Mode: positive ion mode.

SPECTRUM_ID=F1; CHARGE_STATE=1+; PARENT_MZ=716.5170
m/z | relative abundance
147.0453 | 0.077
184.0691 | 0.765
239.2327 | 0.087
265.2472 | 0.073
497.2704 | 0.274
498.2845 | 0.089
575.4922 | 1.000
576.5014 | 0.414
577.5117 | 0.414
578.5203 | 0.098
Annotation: The ion is C39H75NO8P+. Class: Glycerophospholipids. Elutes at 600 s.

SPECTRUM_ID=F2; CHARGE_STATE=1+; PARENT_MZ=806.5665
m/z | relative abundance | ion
146.9806 | 0.293 | 
184.0727 | 1.000 | 
601.5141 | 0.049 | 
623.5005 | 0.161 | 
624.5102 | 0.055 | 
627.4594 | 0.136 | 
747.4902 | 0.078 | C43H72O8P+ loss of C3H9N
748.4946 | 0.045 | C42H71NO8P+ loss of C4H10
751.4504 | 0.070 | 
806.5589 | 0.089 | 
Annotation: Likely formula C46H80NO8P ([M+H]+, ion C46H81NO8P+). Class: Glycerophospholipids. Elutes at 730 s.

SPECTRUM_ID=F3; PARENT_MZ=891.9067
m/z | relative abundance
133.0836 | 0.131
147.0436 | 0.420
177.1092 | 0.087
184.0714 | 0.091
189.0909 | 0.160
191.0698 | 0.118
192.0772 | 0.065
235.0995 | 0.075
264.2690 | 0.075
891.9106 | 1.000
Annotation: No annotation. Elutes at 590 s.

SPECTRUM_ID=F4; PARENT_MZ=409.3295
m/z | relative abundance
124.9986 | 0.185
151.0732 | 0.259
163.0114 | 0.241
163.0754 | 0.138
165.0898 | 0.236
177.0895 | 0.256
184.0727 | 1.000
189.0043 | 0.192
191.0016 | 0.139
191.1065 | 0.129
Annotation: Unassigned. Elutes at 511 s.

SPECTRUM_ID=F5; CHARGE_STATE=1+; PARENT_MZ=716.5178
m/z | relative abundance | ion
95.0854 | 0.117 | C7H11+
109.1003 | 0.077 | C8H13+
135.1167 | 0.092 | C10H15+
184.0721 | 0.466 | 
239.2325 | 0.113 | 
263.2348 | 0.170 | C18H31O+
306.2782 | 0.106 | C20H36NO+
575.5016 | 1.000 | C37H67O4+
576.5066 | 0.659 | C33H71NO4P+
577.5128 | 0.309 | 
Annotation: The ion is C39H75NO8P+. Class: Glycerophospholipids. Elutes at 727 s.

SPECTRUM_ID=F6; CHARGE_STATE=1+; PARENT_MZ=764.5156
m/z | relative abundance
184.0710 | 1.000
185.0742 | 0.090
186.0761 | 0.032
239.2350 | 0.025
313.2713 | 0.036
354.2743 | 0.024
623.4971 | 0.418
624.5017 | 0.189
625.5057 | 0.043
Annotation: The ion is C43H75NO8P+. Class: Glycerophospholipids. Elutes at 532 s.

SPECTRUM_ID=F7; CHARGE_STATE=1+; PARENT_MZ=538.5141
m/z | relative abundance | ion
236.2354 | 0.028 | 
252.2637 | 0.136 | 
264.2654 | 1.000 | C18H34N+
265.2680 | 0.212 | 
266.2715 | 0.024 | 
282.2754 | 0.199 | C18H36NO+
283.2784 | 0.056 | 
Annotation: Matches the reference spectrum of Cer 18:1;O2/16:0: C34H67NO3, ion [M+H]+. Compound class: ceramide. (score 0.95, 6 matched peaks). Elutes at 629 s.

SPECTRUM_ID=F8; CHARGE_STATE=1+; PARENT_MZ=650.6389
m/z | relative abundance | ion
184.0699 | 0.077 | 
217.1010 | 0.033 | 
252.2650 | 0.158 | C17H34N+
264.2648 | 1.000 | C18H34N+
265.2165 | 0.039 | 
265.2668 | 0.184 | 
282.2780 | 0.192 | C18H36NO+
283.2736 | 0.040 | 
632.6203 | 0.055 | 
647.4295 | 0.036 | 
Annotation: [M+H]+ of Cer 18:1;O2/24:0, C42H83NO3 (rule-based lipid annotation). Double-bond positions are not determined. Elutes at 603 s.

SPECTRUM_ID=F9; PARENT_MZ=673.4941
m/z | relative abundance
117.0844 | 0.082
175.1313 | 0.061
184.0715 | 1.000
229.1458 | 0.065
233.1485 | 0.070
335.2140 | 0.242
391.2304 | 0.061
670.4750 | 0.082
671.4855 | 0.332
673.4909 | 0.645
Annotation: Not annotated. Elutes at 576 s.

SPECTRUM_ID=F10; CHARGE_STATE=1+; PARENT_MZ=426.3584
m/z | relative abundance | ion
85.0282 | 0.593 | C4H5O2+
95.0842 | 0.116 | C7H11+
121.0996 | 0.101 | C9H13+
135.1160 | 0.107 | C10H15+
144.1018 | 0.442 | C7H14NO2+
149.1308 | 0.130 | C11H17+
184.0726 | 0.273 | 
216.9809 | 0.091 | 
367.2865 | 0.105 | C22H39O4+ loss of C3H9N
426.3573 | 1.000 | C25H48NO4+ precursor
Annotation: [M+H]+ of CAR 18:1, C25H47NO4 (rule-based lipid annotation). Elutes at 412 s.

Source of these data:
Organism: Homo sapiens
Acquired on: maXis
Material: plasma
Project: S aureus infection biomarkers
Accession: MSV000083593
